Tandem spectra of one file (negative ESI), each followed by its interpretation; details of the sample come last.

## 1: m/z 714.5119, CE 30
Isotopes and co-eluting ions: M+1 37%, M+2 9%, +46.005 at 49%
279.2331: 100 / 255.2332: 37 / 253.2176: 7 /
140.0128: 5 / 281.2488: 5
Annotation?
[M-H]- of PE 16:0_18:2, C39H74NO8P (rule-based lipid annotation). RT 19.2 min.

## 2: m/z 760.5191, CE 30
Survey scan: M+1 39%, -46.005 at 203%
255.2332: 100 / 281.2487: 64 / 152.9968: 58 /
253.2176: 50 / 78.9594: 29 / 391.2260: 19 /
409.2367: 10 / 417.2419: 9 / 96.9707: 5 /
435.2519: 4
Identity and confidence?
Composition C40H75NO10P-; not identified further. Class: Glycerophospholipids. RT 19.3 min.

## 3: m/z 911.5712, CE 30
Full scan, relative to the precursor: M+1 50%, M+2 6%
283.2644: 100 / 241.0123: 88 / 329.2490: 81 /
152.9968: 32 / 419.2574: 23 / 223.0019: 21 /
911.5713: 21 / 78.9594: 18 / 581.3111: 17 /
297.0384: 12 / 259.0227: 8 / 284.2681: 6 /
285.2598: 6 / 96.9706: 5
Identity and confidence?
[M-H]- of PI 18:0_22:5, C49H85O13P (rule-based lipid annotation). Chain lengths come from the fragments; sn-positions and double-bond positions are open. RT 19.3 min.

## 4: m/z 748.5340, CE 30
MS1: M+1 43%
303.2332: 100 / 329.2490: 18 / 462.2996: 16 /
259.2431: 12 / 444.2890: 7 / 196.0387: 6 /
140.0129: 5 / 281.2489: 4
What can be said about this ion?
Fragments: 462.2996 C23H45NO6P-, 444.2890 C23H43NO5P-, 329.2490 C22H33O2-, 303.2332 C20H31O2-, 259.2431 C19H31-, 196.0387 C5H11NO5P-. Ion C43H75NO7P-, likely [M-H]- of C43H76NO7P; structure open. Class: Glycerophospholipids. RT 19.5 min.

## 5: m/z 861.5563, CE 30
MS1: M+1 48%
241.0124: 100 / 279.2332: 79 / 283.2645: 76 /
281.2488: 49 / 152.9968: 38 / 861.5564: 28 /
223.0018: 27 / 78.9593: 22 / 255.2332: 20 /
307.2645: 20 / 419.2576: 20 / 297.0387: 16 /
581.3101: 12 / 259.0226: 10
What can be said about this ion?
Ion C45H82O13P-, likely [M-H]- of C45H83O13P; structure open. Class: Glycerophospholipids. RT 19.5 min.

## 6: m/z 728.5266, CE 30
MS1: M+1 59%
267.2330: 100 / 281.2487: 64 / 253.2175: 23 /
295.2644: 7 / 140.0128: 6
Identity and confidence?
phosphatidylethanolamine; PE 17:1_18:1; C40H76NO8P; [M-H]-. RT 19.5 min.

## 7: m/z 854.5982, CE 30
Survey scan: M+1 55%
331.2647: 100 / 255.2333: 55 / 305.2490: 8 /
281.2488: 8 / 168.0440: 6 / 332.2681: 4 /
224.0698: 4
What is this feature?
Ion C47H85NO10P-, likely [M+HCOO]- of C46H84NO8P; structure open. Class: Glycerophospholipids. RT 19.5 min.

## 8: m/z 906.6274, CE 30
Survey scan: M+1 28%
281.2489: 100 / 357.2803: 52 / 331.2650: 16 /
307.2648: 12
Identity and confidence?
Fragments: 357.2803 C24H37O2-, 331.2650 C22H35O2-, 307.2648 C20H35O2-, 281.2489 C18H33O2-. Ion C51H89NO10P-, likely [M+HCOO]- of C50H88NO8P; structure open. Class: Glycerophospholipids. RT 19.6 min.

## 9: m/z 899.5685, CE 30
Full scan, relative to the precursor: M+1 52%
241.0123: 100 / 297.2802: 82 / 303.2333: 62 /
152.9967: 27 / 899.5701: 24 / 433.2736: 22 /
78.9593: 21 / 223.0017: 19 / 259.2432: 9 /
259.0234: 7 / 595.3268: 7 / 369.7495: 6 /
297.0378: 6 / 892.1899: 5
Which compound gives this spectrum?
Lipid: PI 19:0_20:4 (C48H85O13P, [M-H]-). RT 19.7 min.

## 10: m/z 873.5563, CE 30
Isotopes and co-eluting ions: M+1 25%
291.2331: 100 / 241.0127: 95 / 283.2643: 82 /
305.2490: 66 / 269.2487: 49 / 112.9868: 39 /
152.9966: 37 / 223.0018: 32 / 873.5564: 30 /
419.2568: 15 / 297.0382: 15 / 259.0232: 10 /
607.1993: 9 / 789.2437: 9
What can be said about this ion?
Main product ions: 305.2490 C20H33O2-, 291.2331 C19H31O2-, 283.2643 C18H35O2-, 269.2487 C17H33O2-, 241.0127 C6H10O8P-, 152.9966 C3H6O5P-. Ion C46H82O13P-, likely [M-H]- of C46H83O13P; structure open. Class: Glycerophospholipids. RT 19.7 min.

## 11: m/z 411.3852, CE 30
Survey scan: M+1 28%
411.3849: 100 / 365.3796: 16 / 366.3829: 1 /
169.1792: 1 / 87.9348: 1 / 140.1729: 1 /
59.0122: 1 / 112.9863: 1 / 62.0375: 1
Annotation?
Composition C26H51O3-; not identified further. Class: Fatty Acyls. RT 19.7 min.

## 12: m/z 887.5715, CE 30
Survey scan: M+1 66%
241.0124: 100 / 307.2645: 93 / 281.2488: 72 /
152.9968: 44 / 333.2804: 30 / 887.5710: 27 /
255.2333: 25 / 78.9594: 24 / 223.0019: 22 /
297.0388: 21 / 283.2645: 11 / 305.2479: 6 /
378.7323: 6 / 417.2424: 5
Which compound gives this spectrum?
Ion C47H84O13P-, likely [M-H]- of C47H85O13P; structure open. Class: Glycerophospholipids. RT 19.8 min.

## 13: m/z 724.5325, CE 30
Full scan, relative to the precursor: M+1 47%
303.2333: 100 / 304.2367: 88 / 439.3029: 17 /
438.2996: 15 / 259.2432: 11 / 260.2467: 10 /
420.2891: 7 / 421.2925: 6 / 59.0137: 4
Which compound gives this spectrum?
Ion C41H75NO7P-, likely [M-H]- of C41H76NO7P; structure open. RT 19.8 min.

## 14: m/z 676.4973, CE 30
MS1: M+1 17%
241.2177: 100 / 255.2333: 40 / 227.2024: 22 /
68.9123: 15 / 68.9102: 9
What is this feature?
Fragments: 255.2333 C16H31O2-, 241.2177 C15H29O2-. Ion C36H71NO8P-, likely [M-H]- of C36H72NO8P; structure open. Class: Glycerophospholipids. RT 19.8 min.

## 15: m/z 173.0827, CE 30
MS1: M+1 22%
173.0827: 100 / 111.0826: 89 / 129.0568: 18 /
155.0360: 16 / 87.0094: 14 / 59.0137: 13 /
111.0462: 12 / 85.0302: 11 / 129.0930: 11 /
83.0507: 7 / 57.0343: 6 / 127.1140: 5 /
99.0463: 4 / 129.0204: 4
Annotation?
Composition C8H13O4-; not identified further. RT 19.9 min.

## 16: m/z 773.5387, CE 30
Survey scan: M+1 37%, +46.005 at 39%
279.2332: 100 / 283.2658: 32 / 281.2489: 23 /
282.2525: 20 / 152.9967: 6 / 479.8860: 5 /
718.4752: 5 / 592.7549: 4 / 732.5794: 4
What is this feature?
Main product ions: 283.2658 C18H35O2-, 279.2332 C18H31O2-. PG 36:2, C42H79O10P, [M-H]-; phosphatidylglycerol (or its isomer BMP) by its class-specific fragments. Sum composition; the individual chains are not resolved. RT 19.9 min.

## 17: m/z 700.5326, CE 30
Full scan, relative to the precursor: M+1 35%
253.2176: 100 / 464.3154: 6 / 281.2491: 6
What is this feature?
Ion C39H75NO7P-, likely [M-H]- of C39H76NO7P; structure open. Class: Glycerophospholipids. RT 19.9 min.

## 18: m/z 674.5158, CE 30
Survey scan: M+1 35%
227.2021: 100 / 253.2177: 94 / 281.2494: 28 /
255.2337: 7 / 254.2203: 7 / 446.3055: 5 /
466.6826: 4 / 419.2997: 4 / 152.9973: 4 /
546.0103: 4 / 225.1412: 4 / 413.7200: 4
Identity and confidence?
Ion C37H73NO7P-, likely [M-H]- of C37H74NO7P; structure open. RT 19.9 min.

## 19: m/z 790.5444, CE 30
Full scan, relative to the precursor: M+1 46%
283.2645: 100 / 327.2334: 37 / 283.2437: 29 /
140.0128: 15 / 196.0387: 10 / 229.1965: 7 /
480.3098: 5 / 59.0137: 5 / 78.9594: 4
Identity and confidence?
Ion C45H77NO8P-, likely [M-H]- of C45H78NO8P; structure open. Class: Glycerophospholipids. RT 20.0 min.

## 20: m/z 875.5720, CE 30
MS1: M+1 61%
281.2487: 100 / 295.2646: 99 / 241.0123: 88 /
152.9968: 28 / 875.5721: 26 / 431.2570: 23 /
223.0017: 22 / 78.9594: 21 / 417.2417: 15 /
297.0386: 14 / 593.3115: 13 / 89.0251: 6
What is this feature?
Peaks explained: 295.2646 C19H35O2-, 281.2487 C18H33O2-, 241.0123 C6H10O8P-, 152.9968 C3H6O5P-. [M-H]- of PI 37:2, C46H85O13P. RT 20.0 min.

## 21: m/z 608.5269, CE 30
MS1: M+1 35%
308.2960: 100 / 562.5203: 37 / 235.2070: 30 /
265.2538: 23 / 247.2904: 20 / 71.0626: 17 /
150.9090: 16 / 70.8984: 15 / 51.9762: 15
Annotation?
Composition C37H70NO5-; not identified further. Class: Fatty Acyls. RT 20.0 min.

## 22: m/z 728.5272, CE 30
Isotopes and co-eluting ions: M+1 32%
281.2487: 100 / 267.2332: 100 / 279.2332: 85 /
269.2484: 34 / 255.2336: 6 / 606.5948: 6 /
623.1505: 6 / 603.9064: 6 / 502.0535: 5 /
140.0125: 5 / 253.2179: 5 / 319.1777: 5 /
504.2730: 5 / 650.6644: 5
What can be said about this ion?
Assigned ions: 281.2487 C18H33O2-, 267.2332 C17H31O2-. [M-H]- of PE 35:2, C40H76NO8P (rule-based lipid annotation). Only the total of carbons and double bonds is known. RT 20.1 min.

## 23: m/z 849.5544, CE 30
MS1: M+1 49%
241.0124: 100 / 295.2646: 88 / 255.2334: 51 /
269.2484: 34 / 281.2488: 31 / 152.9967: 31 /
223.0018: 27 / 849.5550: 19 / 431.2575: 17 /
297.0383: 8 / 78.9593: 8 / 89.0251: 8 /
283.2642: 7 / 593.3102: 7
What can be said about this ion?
Level 3: PI 35:1 | C44H83O13P | [M-H]-. RT 20.1 min.

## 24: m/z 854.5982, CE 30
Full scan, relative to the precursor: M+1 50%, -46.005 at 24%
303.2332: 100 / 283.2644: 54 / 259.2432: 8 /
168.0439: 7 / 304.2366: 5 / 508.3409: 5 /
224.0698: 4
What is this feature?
Composition C47H85NO10P-; not identified further. Class: Glycerophospholipids. RT 20.1 min.

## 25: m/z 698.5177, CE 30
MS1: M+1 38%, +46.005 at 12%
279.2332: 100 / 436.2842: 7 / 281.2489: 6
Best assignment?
Ion C39H73NO7P-, likely [M-H]- of C39H74NO7P; structure open. Class: Glycerophospholipids. RT 20.1 min.

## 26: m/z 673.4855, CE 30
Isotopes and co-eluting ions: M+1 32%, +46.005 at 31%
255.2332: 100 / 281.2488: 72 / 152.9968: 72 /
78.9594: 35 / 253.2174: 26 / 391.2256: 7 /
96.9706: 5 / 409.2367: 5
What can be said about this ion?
PA 16:0_18:1, C37H71O8P, [M-H]-; phosphatidic acid by its class-specific fragments. Double-bond positions are not determined. RT 20.2 min.

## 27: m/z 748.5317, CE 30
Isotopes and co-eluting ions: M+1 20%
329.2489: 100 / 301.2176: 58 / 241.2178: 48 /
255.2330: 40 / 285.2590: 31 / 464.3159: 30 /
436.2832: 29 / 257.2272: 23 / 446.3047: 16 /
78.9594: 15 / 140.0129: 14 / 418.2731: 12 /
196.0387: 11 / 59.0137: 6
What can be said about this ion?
Ion C43H75NO7P-, likely [M-H]- of C43H76NO7P; structure open. Class: Glycerophospholipids. RT 20.2 min.

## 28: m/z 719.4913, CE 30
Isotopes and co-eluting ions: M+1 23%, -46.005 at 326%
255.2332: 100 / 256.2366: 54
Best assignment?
Composition C38H72O10P-; not identified further. Class: Glycerophospholipids. RT 20.2 min.

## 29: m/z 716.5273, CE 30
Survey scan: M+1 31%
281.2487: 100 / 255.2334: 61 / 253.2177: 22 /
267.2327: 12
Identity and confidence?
[M-H]- of PE 16:0_18:1, C39H76NO8P (rule-based lipid annotation). RT 20.2 min.

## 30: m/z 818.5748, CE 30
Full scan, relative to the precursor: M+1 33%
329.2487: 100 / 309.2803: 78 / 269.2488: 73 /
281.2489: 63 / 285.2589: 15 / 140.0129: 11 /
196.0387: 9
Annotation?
Fragments are those of a phosphatidylethanolamine. Mass fits PE 20:1_22:5, C47H82NO8P, as [M-H]-. Double-bond positions are not determined. RT 20.3 min.

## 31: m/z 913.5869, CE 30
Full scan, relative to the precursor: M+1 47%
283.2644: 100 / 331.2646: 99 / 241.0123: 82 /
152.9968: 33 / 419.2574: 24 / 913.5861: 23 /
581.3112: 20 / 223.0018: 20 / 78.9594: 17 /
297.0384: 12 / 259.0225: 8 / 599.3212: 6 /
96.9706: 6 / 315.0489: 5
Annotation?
Fragments: 581.3112 C27H50O11P-, 419.2574 C21H40O6P-, 331.2646 C22H35O2-, 283.2644 C18H35O2-, 241.0123 C6H10O8P-, 152.9968 C3H6O5P-. Level 3: PI 18:0_22:4 | C49H87O13P | [M-H]-. RT 20.3 min.

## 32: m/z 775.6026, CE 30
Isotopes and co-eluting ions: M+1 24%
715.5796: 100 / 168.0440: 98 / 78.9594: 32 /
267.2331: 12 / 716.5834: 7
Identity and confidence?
[M+HCOO]- of SM 36:1;O2, C41H83N2O6P. RT 20.4 min.

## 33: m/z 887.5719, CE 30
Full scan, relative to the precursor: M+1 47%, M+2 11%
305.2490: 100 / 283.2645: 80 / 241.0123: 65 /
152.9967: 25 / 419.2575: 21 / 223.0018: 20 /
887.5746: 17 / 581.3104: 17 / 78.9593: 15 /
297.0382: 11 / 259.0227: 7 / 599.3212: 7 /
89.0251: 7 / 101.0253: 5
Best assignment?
Ion C47H84O13P-, likely [M-H]- of C47H85O13P; structure open. Class: Glycerophospholipids. RT 20.4 min.

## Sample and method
Species: Homo sapiens
Mass spectrometer: Thermo Q Exactive Orbitrap
Study design: Untargeted lipidomics of MiaPaCa-2 pancreatic cancer cells compared between control and cystine limitation stress adapted (CLSA) cells. The study asks how chronic cystine limitation reprograms lipid metabolism.
Material: pancreatic cancer cells
Extract: methanol/MTBE/water lipid extraction (upper MTBE phase)
Strain: MiaPaCa-2
Run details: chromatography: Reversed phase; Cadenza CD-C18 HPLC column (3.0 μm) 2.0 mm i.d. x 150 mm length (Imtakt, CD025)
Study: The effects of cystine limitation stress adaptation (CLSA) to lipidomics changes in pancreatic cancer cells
